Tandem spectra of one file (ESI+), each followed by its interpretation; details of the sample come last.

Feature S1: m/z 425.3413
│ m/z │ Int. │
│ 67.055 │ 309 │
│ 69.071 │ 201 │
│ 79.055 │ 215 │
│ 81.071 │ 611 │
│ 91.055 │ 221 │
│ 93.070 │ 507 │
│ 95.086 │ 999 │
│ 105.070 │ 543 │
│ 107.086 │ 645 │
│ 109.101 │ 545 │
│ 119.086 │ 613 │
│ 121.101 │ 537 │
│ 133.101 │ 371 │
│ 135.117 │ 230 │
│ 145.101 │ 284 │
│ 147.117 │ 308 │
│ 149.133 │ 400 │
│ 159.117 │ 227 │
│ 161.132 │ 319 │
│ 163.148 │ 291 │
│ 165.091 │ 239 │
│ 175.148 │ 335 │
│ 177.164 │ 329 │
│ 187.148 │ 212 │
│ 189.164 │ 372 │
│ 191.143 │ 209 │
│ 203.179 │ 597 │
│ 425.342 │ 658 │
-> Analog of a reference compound (CC(=CCCC(C)C1CCC2(C)C3=CCC4C(C)(C)C(=O)CCC4(C)C3CCC12C)C(=O)O); mass difference -30.0106, -CH2O. 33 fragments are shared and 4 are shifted. Likely C29H44O2, observed as [M+H]+. Treat the relationship as a lead only. CE 27.5.
Annotated peaks: 67.055 = C5H7+; 69.071 = C5H9+; 79.055 = C6H7+; 81.071 = C6H9+; 91.055 = C7H7+; 93.070 = C7H9+; 95.086 = C7H11+; 105.070 = C8H9+; 107.086 = C8H11+; 109.101 = C8H13+; 119.086 = C9H11+; 121.101 = C9H13+; 133.101 = C10H13+; 135.117 = C10H15+; 145.101 = C11H13+; 147.117 = C11H15+; 149.133 = C11H17+; 159.117 = C12H15+; 161.132 = C12H17+; 163.148 = C12H19+; 175.148 = C13H19+; 177.164 = C13H21+; 187.148 = C14H19+; 189.164 = C14H21+; 191.143 = C13H19O+; 203.179 = C15H23+; 425.342 = C29H45O2+ precursor

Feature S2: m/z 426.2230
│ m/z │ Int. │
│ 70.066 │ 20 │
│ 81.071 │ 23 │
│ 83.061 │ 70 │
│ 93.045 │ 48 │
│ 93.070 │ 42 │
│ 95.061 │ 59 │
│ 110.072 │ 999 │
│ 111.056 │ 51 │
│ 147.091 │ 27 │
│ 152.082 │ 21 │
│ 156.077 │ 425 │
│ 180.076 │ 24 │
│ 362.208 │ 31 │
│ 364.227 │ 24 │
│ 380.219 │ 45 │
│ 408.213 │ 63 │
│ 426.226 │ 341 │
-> Best ion formula, uncertain: C20H32N3O7+. Estimated probability 0.78. CE 27.5.
Annotated peaks: 83.061 = C4H7N2+; 93.045 = C5H5N2+; 93.070 = C7H9+; 95.061 = C5H7N2+; 110.072 = C5H8N3+; 111.056 = C5H7N2O+; 156.077 = C6H10N3O2+; 380.219 = C19H30N3O5+ (loss of CH2O2); 408.213 = C20H30N3O6+ (loss of H2O); 426.226 = C20H32N3O7+ precursor

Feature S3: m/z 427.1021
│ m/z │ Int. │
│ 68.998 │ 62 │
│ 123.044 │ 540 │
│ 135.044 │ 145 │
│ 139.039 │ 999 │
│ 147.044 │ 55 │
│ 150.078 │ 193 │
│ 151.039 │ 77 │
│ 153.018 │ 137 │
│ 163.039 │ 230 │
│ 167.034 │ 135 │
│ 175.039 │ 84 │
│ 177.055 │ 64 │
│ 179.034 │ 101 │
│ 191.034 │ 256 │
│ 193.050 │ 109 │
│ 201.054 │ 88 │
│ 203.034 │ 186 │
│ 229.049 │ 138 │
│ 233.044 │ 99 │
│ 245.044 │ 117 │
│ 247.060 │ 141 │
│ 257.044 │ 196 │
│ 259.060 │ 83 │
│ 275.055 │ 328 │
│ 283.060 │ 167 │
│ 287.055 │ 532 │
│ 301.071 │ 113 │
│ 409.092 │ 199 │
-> Ion formula C22H19O9+; adduct and structure open. Estimated probability 1.00. CE 27.5.
Annotated peaks: 68.998 = C3HO2+; 123.044 = C7H7O2+; 135.044 = C8H7O2+; 139.039 = C7H7O3+; 147.044 = C9H7O2+; 151.039 = C8H7O3+; 153.018 = C7H5O4+; 163.039 = C9H7O3+; 167.034 = C8H7O4+; 175.039 = C10H7O3+; 177.055 = C10H9O3+; 179.034 = C9H7O4+; 191.034 = C10H7O4+; 193.050 = C10H9O4+; 201.054 = C12H9O3+; 203.034 = C11H7O4+; 229.049 = C13H9O4+; 233.044 = C12H9O5+; 245.044 = C13H9O5+; 247.060 = C13H11O5+; 257.044 = C14H9O5+; 259.060 = C14H11O5+; 275.055 = C14H11O6+; 283.060 = C16H11O5+; 287.055 = C15H11O6+; 301.071 = C16H13O6+; 409.092 = C22H17O8+ (loss of H2O)

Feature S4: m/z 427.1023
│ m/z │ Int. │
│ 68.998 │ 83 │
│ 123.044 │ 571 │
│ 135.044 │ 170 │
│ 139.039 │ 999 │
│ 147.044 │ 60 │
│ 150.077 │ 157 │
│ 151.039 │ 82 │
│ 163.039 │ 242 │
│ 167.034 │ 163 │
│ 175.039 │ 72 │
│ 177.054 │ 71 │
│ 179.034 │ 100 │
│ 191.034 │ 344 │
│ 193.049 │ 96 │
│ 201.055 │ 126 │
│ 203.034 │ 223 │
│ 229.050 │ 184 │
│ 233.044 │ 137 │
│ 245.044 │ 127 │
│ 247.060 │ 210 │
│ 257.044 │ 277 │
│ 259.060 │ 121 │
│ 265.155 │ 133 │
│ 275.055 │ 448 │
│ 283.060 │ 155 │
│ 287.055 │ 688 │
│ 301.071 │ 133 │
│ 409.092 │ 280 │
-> Ion formula C22H19O9+; adduct and structure open. Estimated probability 1.00. CE 27.5.
Annotated peaks: 68.998 = C3HO2+; 123.044 = C7H7O2+; 135.044 = C8H7O2+; 139.039 = C7H7O3+; 147.044 = C9H7O2+; 151.039 = C8H7O3+; 163.039 = C9H7O3+; 167.034 = C8H7O4+; 175.039 = C10H7O3+; 177.054 = C10H9O3+; 179.034 = C9H7O4+; 191.034 = C10H7O4+; 193.049 = C10H9O4+; 201.055 = C12H9O3+; 203.034 = C11H7O4+; 229.050 = C13H9O4+; 233.044 = C12H9O5+; 245.044 = C13H9O5+; 247.060 = C13H11O5+; 257.044 = C14H9O5+; 259.060 = C14H11O5+; 275.055 = C14H11O6+; 283.060 = C16H11O5+; 287.055 = C15H11O6+; 301.071 = C16H13O6+; 409.092 = C22H17O8+ (loss of H2O)

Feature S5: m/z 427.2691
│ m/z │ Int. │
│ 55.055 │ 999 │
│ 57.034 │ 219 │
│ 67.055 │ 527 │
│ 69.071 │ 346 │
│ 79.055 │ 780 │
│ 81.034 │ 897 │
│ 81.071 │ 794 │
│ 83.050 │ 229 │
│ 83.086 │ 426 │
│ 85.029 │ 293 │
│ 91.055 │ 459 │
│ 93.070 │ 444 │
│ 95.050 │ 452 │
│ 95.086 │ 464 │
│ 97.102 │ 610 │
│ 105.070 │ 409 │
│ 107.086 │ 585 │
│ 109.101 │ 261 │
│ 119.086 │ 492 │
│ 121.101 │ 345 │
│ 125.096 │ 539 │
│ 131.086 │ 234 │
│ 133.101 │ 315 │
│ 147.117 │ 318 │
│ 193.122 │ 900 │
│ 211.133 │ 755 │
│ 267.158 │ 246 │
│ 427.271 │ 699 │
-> Ion formula C23H39O7+; adduct and structure open. Estimated probability 0.95. CE 27.5.
Annotated peaks: 55.055 = C4H7+; 57.034 = C3H5O+; 67.055 = C5H7+; 69.071 = C5H9+; 79.055 = C6H7+; 81.034 = C5H5O+; 81.071 = C6H9+; 83.050 = C5H7O+; 83.086 = C6H11+; 85.029 = C4H5O2+; 91.055 = C7H7+; 93.070 = C7H9+; 95.050 = C6H7O+; 95.086 = C7H11+; 97.102 = C7H13+; 105.070 = C8H9+; 107.086 = C8H11+; 109.101 = C8H13+; 119.086 = C9H11+; 121.101 = C9H13+; 125.096 = C8H13O+; 131.086 = C10H11+; 133.101 = C10H13+; 147.117 = C11H15+; 193.122 = C12H17O2+; 211.133 = C12H19O3+; 427.271 = C23H39O7+ precursor

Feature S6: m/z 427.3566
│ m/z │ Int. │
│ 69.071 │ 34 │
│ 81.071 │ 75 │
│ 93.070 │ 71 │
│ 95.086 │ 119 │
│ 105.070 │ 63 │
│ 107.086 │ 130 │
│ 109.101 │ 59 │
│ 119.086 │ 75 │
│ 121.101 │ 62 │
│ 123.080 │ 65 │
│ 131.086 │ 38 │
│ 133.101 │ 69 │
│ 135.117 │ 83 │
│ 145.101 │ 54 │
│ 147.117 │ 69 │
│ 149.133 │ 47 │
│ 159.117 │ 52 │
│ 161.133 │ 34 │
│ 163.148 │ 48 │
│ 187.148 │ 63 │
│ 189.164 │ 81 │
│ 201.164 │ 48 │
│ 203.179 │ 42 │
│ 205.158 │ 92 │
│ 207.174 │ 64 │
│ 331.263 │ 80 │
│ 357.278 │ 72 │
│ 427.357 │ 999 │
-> Level 3: related to the [M+H]+ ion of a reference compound, CC(=CCCC(C)C1CCC2(C)C3=CCC4C(C)(C)C(=O)CCC4(C)C3CCC12C)C(=O)O, with -CO (-27.9949 Da). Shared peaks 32, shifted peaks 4. So [M+H]+ of C29H46O2. Treat the relationship as a lead only. CE 27.5.
Annotated peaks: 69.071 = C5H9+; 81.071 = C6H9+; 93.070 = C7H9+; 95.086 = C7H11+; 105.070 = C8H9+; 107.086 = C8H11+; 109.101 = C8H13+; 119.086 = C9H11+; 121.101 = C9H13+; 123.080 = C8H11O+; 131.086 = C10H11+; 133.101 = C10H13+; 135.117 = C10H15+; 145.101 = C11H13+; 147.117 = C11H15+; 149.133 = C11H17+; 159.117 = C12H15+; 161.133 = C12H17+; 163.148 = C12H19+; 187.148 = C14H19+; 189.164 = C14H21+; 201.164 = C15H21+; 203.179 = C15H23+; 205.158 = C14H21O+; 207.174 = C14H23O+; 427.357 = C29H47O2+ precursor

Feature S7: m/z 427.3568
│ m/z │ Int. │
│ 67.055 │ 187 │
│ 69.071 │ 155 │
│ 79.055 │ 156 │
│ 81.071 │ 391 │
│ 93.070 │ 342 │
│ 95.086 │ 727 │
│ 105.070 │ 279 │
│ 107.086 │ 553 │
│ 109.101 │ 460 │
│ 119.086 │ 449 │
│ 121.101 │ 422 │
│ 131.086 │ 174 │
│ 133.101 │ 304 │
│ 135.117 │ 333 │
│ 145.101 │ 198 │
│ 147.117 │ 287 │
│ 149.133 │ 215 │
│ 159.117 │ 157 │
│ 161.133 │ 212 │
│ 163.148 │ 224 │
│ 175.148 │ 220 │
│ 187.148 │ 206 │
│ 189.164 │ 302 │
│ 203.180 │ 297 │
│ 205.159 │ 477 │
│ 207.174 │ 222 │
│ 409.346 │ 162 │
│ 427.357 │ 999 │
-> Level 3: related to the [M+H]+ ion of Allobetulin, CC1(C)CCC23CCC4(C)C(CCC5C6(C)CCC(O)C(C)(C)C6CCC54C)C2C1OC3, with -CH4 (-16.0313 Da). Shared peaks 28, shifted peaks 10. Ion C29H47O2+, neutral C29H46O2. The formula is firmer than the structure. CE 27.5.
Annotated peaks: 67.055 = C5H7+; 69.071 = C5H9+; 79.055 = C6H7+; 81.071 = C6H9+; 93.070 = C7H9+; 95.086 = C7H11+; 105.070 = C8H9+; 107.086 = C8H11+; 109.101 = C8H13+; 119.086 = C9H11+; 121.101 = C9H13+; 131.086 = C10H11+; 133.101 = C10H13+; 135.117 = C10H15+; 145.101 = C11H13+; 147.117 = C11H15+; 149.133 = C11H17+; 159.117 = C12H15+; 161.133 = C12H17+; 163.148 = C12H19+; 175.148 = C13H19+; 187.148 = C14H19+; 189.164 = C14H21+; 203.180 = C15H23+; 205.159 = C14H21O+; 207.174 = C14H23O+; 409.346 = C29H45O+ (loss of H2O); 427.357 = C29H47O2+ precursor

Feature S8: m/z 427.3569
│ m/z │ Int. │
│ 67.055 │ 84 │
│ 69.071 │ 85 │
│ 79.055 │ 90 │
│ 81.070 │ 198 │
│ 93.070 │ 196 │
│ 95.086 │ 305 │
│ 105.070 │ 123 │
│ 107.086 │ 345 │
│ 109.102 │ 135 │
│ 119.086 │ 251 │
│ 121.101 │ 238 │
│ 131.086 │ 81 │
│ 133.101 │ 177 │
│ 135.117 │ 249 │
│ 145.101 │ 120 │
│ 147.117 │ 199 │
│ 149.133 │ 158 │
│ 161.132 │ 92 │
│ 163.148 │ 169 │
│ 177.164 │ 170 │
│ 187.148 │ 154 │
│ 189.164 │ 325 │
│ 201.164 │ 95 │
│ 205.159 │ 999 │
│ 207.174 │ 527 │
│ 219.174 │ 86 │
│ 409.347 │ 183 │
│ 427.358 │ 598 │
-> Ion formula C29H47O2+; adduct and structure open. Estimated probability 1.00. CE 27.5.
Annotated peaks: 67.055 = C5H7+; 69.071 = C5H9+; 79.055 = C6H7+; 81.070 = C6H9+; 93.070 = C7H9+; 95.086 = C7H11+; 105.070 = C8H9+; 107.086 = C8H11+; 109.102 = C8H13+; 119.086 = C9H11+; 121.101 = C9H13+; 131.086 = C10H11+; 133.101 = C10H13+; 135.117 = C10H15+; 145.101 = C11H13+; 147.117 = C11H15+; 149.133 = C11H17+; 161.132 = C12H17+; 163.148 = C12H19+; 177.164 = C13H21+; 187.148 = C14H19+; 189.164 = C14H21+; 201.164 = C15H21+; 205.159 = C14H21O+; 207.174 = C14H23O+; 219.174 = C15H23O+; 409.347 = C29H45O+ (loss of H2O); 427.358 = C29H47O2+ precursor

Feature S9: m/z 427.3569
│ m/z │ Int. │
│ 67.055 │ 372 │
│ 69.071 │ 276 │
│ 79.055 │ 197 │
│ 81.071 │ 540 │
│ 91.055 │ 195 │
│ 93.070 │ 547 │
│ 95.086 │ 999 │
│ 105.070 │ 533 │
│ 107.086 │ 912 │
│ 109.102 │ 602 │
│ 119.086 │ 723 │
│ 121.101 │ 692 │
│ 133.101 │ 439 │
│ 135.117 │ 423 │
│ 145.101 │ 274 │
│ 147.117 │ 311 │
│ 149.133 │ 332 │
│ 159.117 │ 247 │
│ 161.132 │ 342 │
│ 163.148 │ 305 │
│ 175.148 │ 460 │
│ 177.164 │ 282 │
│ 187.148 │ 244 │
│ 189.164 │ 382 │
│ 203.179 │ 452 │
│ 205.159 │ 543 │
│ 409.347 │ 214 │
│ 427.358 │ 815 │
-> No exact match. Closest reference: Dipterocarpol, CC(C)=CCCC(C)(O)C1CCC2(C)C1CCC1C3(C)CCC(=O)C(C)(C)C3CCC12C ([M+H-H2O]+ 425.3778), shifted by +1.9793 (+O -CH2). (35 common, 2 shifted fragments) That gives C29H47O2+. The link is tentative. CE 27.5.
Annotated peaks: 67.055 = C5H7+; 69.071 = C5H9+; 79.055 = C6H7+; 81.071 = C6H9+; 91.055 = C7H7+; 93.070 = C7H9+; 95.086 = C7H11+; 105.070 = C8H9+; 107.086 = C8H11+; 109.102 = C8H13+; 119.086 = C9H11+; 121.101 = C9H13+; 133.101 = C10H13+; 135.117 = C10H15+; 145.101 = C11H13+; 147.117 = C11H15+; 149.133 = C11H17+; 159.117 = C12H15+; 161.132 = C12H17+; 163.148 = C12H19+; 175.148 = C13H19+; 177.164 = C13H21+; 187.148 = C14H19+; 189.164 = C14H21+; 203.179 = C15H23+; 205.159 = C14H21O+; 409.347 = C29H45O+ (loss of H2O); 427.358 = C29H47O2+ precursor

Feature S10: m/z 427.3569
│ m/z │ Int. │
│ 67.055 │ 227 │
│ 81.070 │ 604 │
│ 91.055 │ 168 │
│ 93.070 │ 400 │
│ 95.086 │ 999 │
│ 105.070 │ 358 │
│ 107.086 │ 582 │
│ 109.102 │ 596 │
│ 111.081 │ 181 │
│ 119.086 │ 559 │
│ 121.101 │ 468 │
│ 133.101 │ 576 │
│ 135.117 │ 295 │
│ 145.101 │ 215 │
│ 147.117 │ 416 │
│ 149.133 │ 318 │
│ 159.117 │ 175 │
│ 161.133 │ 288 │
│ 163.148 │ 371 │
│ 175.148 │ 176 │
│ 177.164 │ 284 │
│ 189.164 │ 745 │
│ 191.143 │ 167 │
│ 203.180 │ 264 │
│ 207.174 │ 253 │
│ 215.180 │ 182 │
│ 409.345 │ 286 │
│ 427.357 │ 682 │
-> Ion formula C29H47O2+; adduct and structure open. Estimated probability 0.97. CE 27.5.
Annotated peaks: 67.055 = C5H7+; 81.070 = C6H9+; 91.055 = C7H7+; 93.070 = C7H9+; 95.086 = C7H11+; 105.070 = C8H9+; 107.086 = C8H11+; 109.102 = C8H13+; 111.081 = C7H11O+; 119.086 = C9H11+; 121.101 = C9H13+; 133.101 = C10H13+; 135.117 = C10H15+; 145.101 = C11H13+; 147.117 = C11H15+; 149.133 = C11H17+; 159.117 = C12H15+; 161.133 = C12H17+; 163.148 = C12H19+; 175.148 = C13H19+; 177.164 = C13H21+; 189.164 = C14H21+; 191.143 = C13H19O+; 203.180 = C15H23+; 207.174 = C14H23O+; 215.180 = C16H23+; 427.357 = C29H47O2+ precursor

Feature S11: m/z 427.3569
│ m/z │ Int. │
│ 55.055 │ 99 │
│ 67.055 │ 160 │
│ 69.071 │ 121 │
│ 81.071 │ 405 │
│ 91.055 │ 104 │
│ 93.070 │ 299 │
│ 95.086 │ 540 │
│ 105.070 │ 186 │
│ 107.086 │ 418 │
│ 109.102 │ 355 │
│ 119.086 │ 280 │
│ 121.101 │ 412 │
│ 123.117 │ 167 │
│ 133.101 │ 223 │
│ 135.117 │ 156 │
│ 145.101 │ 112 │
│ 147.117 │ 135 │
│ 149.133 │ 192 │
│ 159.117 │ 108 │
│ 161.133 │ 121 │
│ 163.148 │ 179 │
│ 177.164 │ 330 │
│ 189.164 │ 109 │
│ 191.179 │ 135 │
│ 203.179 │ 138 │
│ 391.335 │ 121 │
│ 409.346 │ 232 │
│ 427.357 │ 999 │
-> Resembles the [M+H]+ spectrum of Allobetulin (CC1(C)CCC23CCC4(C)C(CCC5C6(C)CCC(O)C(C)(C)C6CCC54C)C2C1OC3, m/z 443.3884); the precursor differs by -CH4. 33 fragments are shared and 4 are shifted. Likely C29H46O2, observed as [M+H]+. Treat the relationship as a lead only. CE 27.5.
Annotated peaks: 55.055 = C4H7+; 67.055 = C5H7+; 69.071 = C5H9+; 81.071 = C6H9+; 91.055 = C7H7+; 93.070 = C7H9+; 95.086 = C7H11+; 105.070 = C8H9+; 107.086 = C8H11+; 109.102 = C8H13+; 119.086 = C9H11+; 121.101 = C9H13+; 123.117 = C9H15+; 133.101 = C10H13+; 135.117 = C10H15+; 145.101 = C11H13+; 147.117 = C11H15+; 149.133 = C11H17+; 159.117 = C12H15+; 161.133 = C12H17+; 163.148 = C12H19+; 177.164 = C13H21+; 189.164 = C14H21+; 191.179 = C14H23+; 203.179 = C15H23+; 409.346 = C29H45O+ (loss of H2O); 427.357 = C29H47O2+ precursor

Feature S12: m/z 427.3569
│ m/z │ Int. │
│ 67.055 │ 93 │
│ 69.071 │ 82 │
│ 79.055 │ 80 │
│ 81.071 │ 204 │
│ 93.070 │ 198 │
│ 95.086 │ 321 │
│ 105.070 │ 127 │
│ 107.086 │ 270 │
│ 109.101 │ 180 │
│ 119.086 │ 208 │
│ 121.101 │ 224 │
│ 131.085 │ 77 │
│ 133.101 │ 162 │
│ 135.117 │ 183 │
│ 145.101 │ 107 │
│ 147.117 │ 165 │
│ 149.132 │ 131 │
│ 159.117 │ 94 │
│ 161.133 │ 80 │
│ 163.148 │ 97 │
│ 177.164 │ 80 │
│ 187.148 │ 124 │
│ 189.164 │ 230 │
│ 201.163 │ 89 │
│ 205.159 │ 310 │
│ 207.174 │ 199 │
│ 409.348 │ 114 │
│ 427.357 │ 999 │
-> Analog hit: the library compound | CC(=CCCC(C)C1CCC2(C)C3=CCC4C(C)(C)C(=O)CCC4(C)C3CCC12C)C(=O)O | [M+H]+ | delta -27.9949 | -CO. 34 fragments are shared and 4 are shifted. Likely C29H46O2, observed as [M+H]+. Treat the relationship as a lead only. CE 27.5.
Annotated peaks: 67.055 = C5H7+; 69.071 = C5H9+; 79.055 = C6H7+; 81.071 = C6H9+; 93.070 = C7H9+; 95.086 = C7H11+; 105.070 = C8H9+; 107.086 = C8H11+; 109.101 = C8H13+; 119.086 = C9H11+; 121.101 = C9H13+; 131.085 = C10H11+; 133.101 = C10H13+; 135.117 = C10H15+; 145.101 = C11H13+; 147.117 = C11H15+; 149.132 = C11H17+; 159.117 = C12H15+; 161.133 = C12H17+; 163.148 = C12H19+; 177.164 = C13H21+; 187.148 = C14H19+; 189.164 = C14H21+; 201.163 = C15H21+; 205.159 = C14H21O+; 207.174 = C14H23O+; 409.348 = C29H45O+ (loss of H2O); 427.357 = C29H47O2+ precursor

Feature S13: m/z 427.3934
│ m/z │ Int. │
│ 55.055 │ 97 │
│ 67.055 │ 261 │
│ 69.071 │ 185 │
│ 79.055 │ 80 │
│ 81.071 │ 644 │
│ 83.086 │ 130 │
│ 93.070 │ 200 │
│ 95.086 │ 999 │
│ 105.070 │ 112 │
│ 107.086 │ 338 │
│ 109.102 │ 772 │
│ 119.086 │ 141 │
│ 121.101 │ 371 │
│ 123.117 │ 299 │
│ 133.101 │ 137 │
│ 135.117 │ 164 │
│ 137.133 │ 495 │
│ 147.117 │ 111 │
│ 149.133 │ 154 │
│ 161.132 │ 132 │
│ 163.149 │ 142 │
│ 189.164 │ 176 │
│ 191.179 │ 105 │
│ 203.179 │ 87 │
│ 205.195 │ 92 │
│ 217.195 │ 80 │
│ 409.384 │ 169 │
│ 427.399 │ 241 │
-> C30H51O+; most likely C30H50O as [M+H]+. No structure assigned. Likely class: Prenol lipids. Estimated probability 0.95. CE 27.5.
Ranked candidates for C30H50O [M+H]+: Friedelin, CC1C(=O)CCC2C1(C)CCC1C2(C)CCC2(C)C3CC(C)(C)CCC3(C)CCC12C: 0.48; Germanicol, CC1(C)C=C2C3CCC4C5(C)CCC(O)C(C)(C)C5CCC4(C)C3(C)CCC2(C)CC1: 0.08; CC1C(=O)CCC2C1(C)CCC1(C)C3(C)CCC4(C)CCC(C)(C)CC4C3CCC21C: 0.05; CC1CC(C)(C)CC2C1CCC1(C)C3CCC4(C)C(C)C(=O)CCC4C3(C)CCC21C: 0.03; other: 0.36
Annotated peaks: 55.055 = C4H7+; 67.055 = C5H7+; 69.071 = C5H9+; 79.055 = C6H7+; 81.071 = C6H9+; 83.086 = C6H11+; 93.070 = C7H9+; 95.086 = C7H11+; 105.070 = C8H9+; 107.086 = C8H11+; 109.102 = C8H13+; 119.086 = C9H11+; 121.101 = C9H13+; 123.117 = C9H15+; 133.101 = C10H13+; 135.117 = C10H15+; 137.133 = C10H17+; 147.117 = C11H15+; 149.133 = C11H17+; 161.132 = C12H17+; 163.149 = C12H19+; 189.164 = C14H21+; 191.179 = C14H23+; 203.179 = C15H23+; 205.195 = C15H25+; 217.195 = C16H25+; 409.384 = C30H49+ (loss of H2O); 427.399 = C30H51O+ precursor

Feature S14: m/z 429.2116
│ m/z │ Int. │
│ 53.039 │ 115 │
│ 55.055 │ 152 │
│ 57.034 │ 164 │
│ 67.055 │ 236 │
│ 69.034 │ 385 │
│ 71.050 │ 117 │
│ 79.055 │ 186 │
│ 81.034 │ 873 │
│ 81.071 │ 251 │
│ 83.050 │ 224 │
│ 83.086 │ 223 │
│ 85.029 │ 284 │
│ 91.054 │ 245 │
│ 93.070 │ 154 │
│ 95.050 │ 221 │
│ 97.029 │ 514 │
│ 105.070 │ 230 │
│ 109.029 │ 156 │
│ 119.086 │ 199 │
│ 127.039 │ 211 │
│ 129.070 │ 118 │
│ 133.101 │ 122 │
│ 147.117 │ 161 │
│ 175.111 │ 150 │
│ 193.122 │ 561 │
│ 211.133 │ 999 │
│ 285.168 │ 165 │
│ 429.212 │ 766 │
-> Ion formula C21H33O9+; adduct and structure open. Estimated probability 0.99. CE 27.5.
Annotated peaks: 53.039 = C4H5+; 55.055 = C4H7+; 57.034 = C3H5O+; 67.055 = C5H7+; 69.034 = C4H5O+; 71.050 = C4H7O+; 79.055 = C6H7+; 81.034 = C5H5O+; 81.071 = C6H9+; 83.050 = C5H7O+; 83.086 = C6H11+; 85.029 = C4H5O2+; 91.054 = C7H7+; 93.070 = C7H9+; 95.050 = C6H7O+; 97.029 = C5H5O2+; 105.070 = C8H9+; 109.029 = C6H5O2+; 119.086 = C9H11+; 127.039 = C6H7O3+; 129.070 = C10H9+; 133.101 = C10H13+; 147.117 = C11H15+; 175.111 = C12H15O+; 193.122 = C12H17O2+; 211.133 = C12H19O3+; 429.212 = C21H33O9+ precursor

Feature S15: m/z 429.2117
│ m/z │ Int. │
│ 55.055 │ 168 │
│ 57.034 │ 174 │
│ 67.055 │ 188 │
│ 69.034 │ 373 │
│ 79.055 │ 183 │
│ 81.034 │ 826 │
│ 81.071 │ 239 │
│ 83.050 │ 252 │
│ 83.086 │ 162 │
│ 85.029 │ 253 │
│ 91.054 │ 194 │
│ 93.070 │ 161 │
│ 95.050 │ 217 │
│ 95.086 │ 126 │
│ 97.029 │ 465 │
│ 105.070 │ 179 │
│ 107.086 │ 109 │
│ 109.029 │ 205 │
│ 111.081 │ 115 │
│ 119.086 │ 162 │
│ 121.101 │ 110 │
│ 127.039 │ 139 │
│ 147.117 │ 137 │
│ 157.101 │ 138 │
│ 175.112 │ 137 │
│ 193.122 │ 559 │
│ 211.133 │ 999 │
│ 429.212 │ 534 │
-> Ion formula C21H33O9+; adduct and structure open. Estimated probability 0.99. CE 27.5.
Annotated peaks: 55.055 = C4H7+; 57.034 = C3H5O+; 67.055 = C5H7+; 69.034 = C4H5O+; 79.055 = C6H7+; 81.034 = C5H5O+; 81.071 = C6H9+; 83.050 = C5H7O+; 83.086 = C6H11+; 85.029 = C4H5O2+; 91.054 = C7H7+; 93.070 = C7H9+; 95.050 = C6H7O+; 95.086 = C7H11+; 97.029 = C5H5O2+; 105.070 = C8H9+; 107.086 = C8H11+; 109.029 = C6H5O2+; 111.081 = C7H11O+; 119.086 = C9H11+; 121.101 = C9H13+; 127.039 = C6H7O3+; 147.117 = C11H15+; 157.101 = C12H13+; 175.112 = C12H15O+; 193.122 = C12H17O2+; 211.133 = C12H19O3+; 429.212 = C21H33O9+ precursor

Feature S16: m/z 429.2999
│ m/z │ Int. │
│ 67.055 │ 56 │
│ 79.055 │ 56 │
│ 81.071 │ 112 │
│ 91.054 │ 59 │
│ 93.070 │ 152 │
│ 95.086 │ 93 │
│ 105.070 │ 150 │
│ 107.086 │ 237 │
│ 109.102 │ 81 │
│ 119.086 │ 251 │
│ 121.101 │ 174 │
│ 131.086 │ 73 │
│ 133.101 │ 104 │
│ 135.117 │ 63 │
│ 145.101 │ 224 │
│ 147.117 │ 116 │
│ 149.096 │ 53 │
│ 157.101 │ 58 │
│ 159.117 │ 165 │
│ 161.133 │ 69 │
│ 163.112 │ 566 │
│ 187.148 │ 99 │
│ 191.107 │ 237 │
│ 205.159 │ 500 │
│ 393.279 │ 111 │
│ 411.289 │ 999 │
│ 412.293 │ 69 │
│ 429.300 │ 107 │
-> C27H41O4+; most likely C27H40O4 as [M+H]+. No structure assigned. Estimated probability 0.82. CE 27.5.
Annotated peaks: 67.055 = C5H7+; 79.055 = C6H7+; 81.071 = C6H9+; 91.054 = C7H7+; 93.070 = C7H9+; 95.086 = C7H11+; 105.070 = C8H9+; 107.086 = C8H11+; 109.102 = C8H13+; 119.086 = C9H11+; 121.101 = C9H13+; 131.086 = C10H11+; 133.101 = C10H13+; 135.117 = C10H15+; 145.101 = C11H13+; 147.117 = C11H15+; 149.096 = C10H13O+; 157.101 = C12H13+; 159.117 = C12H15+; 161.133 = C12H17+; 163.112 = C11H15O+; 187.148 = C14H19+; 191.107 = C12H15O2+; 205.159 = C14H21O+; 393.279 = C27H37O2+ (loss of 2 H2O); 411.289 = C27H39O3+ (loss of H2O); 429.300 = C27H41O4+ precursor

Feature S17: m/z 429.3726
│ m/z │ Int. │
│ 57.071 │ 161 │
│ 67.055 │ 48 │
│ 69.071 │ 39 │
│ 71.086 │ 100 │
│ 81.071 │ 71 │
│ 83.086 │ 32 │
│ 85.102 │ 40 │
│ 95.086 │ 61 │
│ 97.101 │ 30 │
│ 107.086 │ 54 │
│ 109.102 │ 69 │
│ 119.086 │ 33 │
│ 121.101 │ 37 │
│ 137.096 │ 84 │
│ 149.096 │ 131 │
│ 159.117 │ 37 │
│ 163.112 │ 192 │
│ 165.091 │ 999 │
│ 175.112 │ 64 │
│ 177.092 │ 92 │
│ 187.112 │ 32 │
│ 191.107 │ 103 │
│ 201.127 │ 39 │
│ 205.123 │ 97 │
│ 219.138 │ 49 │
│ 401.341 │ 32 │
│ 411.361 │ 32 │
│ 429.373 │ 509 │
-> Ion formula C29H49O2+; adduct and structure open. Likely class: Prenol lipids. Estimated probability 0.99. CE 27.5.
Annotated peaks: 57.071 = C4H9+; 67.055 = C5H7+; 71.086 = C5H11+; 81.071 = C6H9+; 85.102 = C6H13+; 95.086 = C7H11+; 107.086 = C8H11+; 109.102 = C8H13+; 137.096 = C9H13O+; 149.096 = C10H13O+; 163.112 = C11H15O+; 165.091 = C10H13O2+; 175.112 = C12H15O+; 177.092 = C11H13O2+; 191.107 = C12H15O2+; 205.123 = C13H17O2+; 219.138 = C14H19O2+; 429.373 = C29H49O2+ precursor

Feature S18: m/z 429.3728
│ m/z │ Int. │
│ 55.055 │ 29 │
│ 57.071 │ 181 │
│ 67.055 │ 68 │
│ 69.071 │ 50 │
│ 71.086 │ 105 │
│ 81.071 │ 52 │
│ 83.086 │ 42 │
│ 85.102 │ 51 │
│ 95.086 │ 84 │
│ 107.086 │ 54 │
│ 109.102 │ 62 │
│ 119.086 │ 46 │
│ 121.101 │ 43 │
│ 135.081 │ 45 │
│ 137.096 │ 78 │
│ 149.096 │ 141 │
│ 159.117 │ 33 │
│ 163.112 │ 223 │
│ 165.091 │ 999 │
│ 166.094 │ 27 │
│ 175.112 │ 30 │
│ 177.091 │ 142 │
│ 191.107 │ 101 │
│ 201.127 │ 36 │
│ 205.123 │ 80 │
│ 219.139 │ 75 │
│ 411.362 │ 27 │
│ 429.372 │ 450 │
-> Ion formula C29H49O2+; adduct and structure open. Likely class: Prenol lipids. Estimated probability 0.98. CE 27.5.
Annotated peaks: 57.071 = C4H9+; 67.055 = C5H7+; 69.071 = C5H9+; 71.086 = C5H11+; 81.071 = C6H9+; 83.086 = C6H11+; 85.102 = C6H13+; 95.086 = C7H11+; 107.086 = C8H11+; 109.102 = C8H13+; 119.086 = C9H11+; 121.101 = C9H13+; 135.081 = C9H11O+; 137.096 = C9H13O+; 149.096 = C10H13O+; 163.112 = C11H15O+; 165.091 = C10H13O2+; 177.091 = C11H13O2+; 191.107 = C12H15O2+; 205.123 = C13H17O2+; 219.139 = C14H19O2+; 429.372 = C29H49O2+ precursor

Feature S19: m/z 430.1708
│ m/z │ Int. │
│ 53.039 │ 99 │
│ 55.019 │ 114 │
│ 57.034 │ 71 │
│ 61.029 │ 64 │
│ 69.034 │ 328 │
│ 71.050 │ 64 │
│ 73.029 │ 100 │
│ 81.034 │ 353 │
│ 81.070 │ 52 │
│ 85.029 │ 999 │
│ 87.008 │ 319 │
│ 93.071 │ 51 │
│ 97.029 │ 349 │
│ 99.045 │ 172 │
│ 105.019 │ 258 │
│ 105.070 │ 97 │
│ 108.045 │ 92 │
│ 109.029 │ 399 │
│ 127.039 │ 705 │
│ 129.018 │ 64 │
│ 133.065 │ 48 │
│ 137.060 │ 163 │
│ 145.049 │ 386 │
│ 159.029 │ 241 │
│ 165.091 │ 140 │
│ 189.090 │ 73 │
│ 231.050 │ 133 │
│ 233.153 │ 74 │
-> C19H28NO10+; most likely C19H24O10 as [M+NH4]+. No structure assigned. Estimated probability 0.94. CE 27.5.
Ranked candidates for C19H24O10 [M+NH4]+: C=CCc1ccc(OC2OC(COC(=O)CC(=O)O)C(O)C(O)C2O)c(OC)c1: 0.26; other: 0.74
Annotated peaks: 53.039 = C4H5+; 55.019 = C3H3O+; 57.034 = C3H5O+; 61.029 = C2H5O2+; 69.034 = C4H5O+; 71.050 = C4H7O+; 73.029 = C3H5O2+; 81.034 = C5H5O+; 81.070 = C6H9+; 85.029 = C4H5O2+; 87.008 = C3H3O3+; 93.071 = C7H9+; 97.029 = C5H5O2+; 99.045 = C5H7O2+; 105.019 = C3H5O4+; 105.070 = C8H9+; 109.029 = C6H5O2+; 127.039 = C6H7O3+; 129.018 = C5H5O4+; 133.065 = C9H9O+; 137.060 = C8H9O2+; 145.049 = C6H9O4+; 159.029 = C6H7O5+; 165.091 = C10H13O2+; 189.090 = C12H13O2+; 231.050 = C9H11O7+; 233.153 = C15H21O2+

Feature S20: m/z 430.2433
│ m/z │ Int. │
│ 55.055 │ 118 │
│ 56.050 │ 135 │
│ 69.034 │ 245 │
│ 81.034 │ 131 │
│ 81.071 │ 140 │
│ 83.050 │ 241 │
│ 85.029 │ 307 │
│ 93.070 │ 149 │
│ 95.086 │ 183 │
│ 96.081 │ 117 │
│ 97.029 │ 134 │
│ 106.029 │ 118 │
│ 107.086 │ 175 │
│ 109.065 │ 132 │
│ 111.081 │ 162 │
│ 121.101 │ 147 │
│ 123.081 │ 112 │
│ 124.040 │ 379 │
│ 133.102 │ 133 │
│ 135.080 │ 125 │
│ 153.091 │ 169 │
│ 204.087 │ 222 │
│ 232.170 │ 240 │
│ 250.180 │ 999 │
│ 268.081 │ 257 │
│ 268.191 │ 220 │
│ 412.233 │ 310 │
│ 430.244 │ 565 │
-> Ion formula C21H36NO8+; adduct and structure open. Estimated probability 0.99. CE 27.5.
Annotated peaks: 55.055 = C4H7+; 56.050 = C3H6N+; 69.034 = C4H5O+; 81.034 = C5H5O+; 81.071 = C6H9+; 83.050 = C5H7O+; 85.029 = C4H5O2+; 93.070 = C7H9+; 95.086 = C7H11+; 96.081 = C6H10N+; 97.029 = C5H5O2+; 106.029 = C6H4NO+; 107.086 = C8H11+; 109.065 = C7H9O+; 111.081 = C7H11O+; 121.101 = C9H13+; 123.081 = C8H11O+; 124.040 = C6H6NO2+; 133.102 = C10H13+; 135.080 = C9H11O+; 153.091 = C9H13O2+; 204.087 = C8H14NO5+; 232.170 = C15H22NO+; 250.180 = C15H24NO2+; 268.191 = C15H26NO3+; 412.233 = C21H34NO7+ (loss of H2O); 430.244 = C21H36NO8+ precursor

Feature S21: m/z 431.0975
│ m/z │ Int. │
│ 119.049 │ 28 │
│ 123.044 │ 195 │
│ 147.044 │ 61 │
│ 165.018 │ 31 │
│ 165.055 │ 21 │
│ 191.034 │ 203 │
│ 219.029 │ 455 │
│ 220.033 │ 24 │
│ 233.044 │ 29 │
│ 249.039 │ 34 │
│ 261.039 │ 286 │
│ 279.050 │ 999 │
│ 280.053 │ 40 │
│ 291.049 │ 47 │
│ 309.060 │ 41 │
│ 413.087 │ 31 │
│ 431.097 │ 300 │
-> Ion formula C21H19O10+; adduct and structure open. Likely class: Flavonoids. Estimated probability 0.94. CE 27.5.
Annotated peaks: 123.044 = C7H7O2+; 147.044 = C9H7O2+; 191.034 = C10H7O4+; 219.029 = C11H7O5+; 261.039 = C13H9O6+; 279.050 = C13H11O7+; 291.049 = C14H11O7+; 431.097 = C21H19O10+ precursor

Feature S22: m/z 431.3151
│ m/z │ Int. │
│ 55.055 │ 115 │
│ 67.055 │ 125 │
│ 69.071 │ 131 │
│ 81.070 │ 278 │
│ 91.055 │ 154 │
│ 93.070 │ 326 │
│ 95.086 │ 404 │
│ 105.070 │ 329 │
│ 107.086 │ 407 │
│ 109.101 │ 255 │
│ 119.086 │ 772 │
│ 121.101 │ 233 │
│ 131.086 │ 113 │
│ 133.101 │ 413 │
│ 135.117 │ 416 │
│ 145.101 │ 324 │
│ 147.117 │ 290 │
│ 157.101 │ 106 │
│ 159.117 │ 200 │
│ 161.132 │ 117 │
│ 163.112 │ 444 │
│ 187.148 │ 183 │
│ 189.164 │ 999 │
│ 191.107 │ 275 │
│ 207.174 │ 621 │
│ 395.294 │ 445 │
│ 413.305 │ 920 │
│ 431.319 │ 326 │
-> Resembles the [M+H-H2O]+ spectrum of Deoxycholic acid (CC(CCC(=O)O)C1CCC2C3CCC4CC(O)CCC4(C)C3CC(O)C12C, m/z 375.2894); the precursor differs by +C3H4O. (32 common, 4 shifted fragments) That gives C27H43O4+. Treat the relationship as a lead only. CE 27.5.
Annotated peaks: 55.055 = C4H7+; 67.055 = C5H7+; 69.071 = C5H9+; 81.070 = C6H9+; 91.055 = C7H7+; 93.070 = C7H9+; 95.086 = C7H11+; 105.070 = C8H9+; 107.086 = C8H11+; 109.101 = C8H13+; 119.086 = C9H11+; 121.101 = C9H13+; 131.086 = C10H11+; 133.101 = C10H13+; 135.117 = C10H15+; 145.101 = C11H13+; 147.117 = C11H15+; 157.101 = C12H13+; 159.117 = C12H15+; 161.132 = C12H17+; 163.112 = C11H15O+; 187.148 = C14H19+; 189.164 = C14H21+; 395.294 = C27H39O2+ (loss of 2 H2O); 413.305 = C27H41O3+ (loss of H2O); 431.319 = C27H43O4+ precursor

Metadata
Organism listed for the study: Carya illinoinensis
Mass spectrometer: Q Exactive
Data set: Reference metabolome of Carya illinoinensis, several tissues, redundant spectra removed
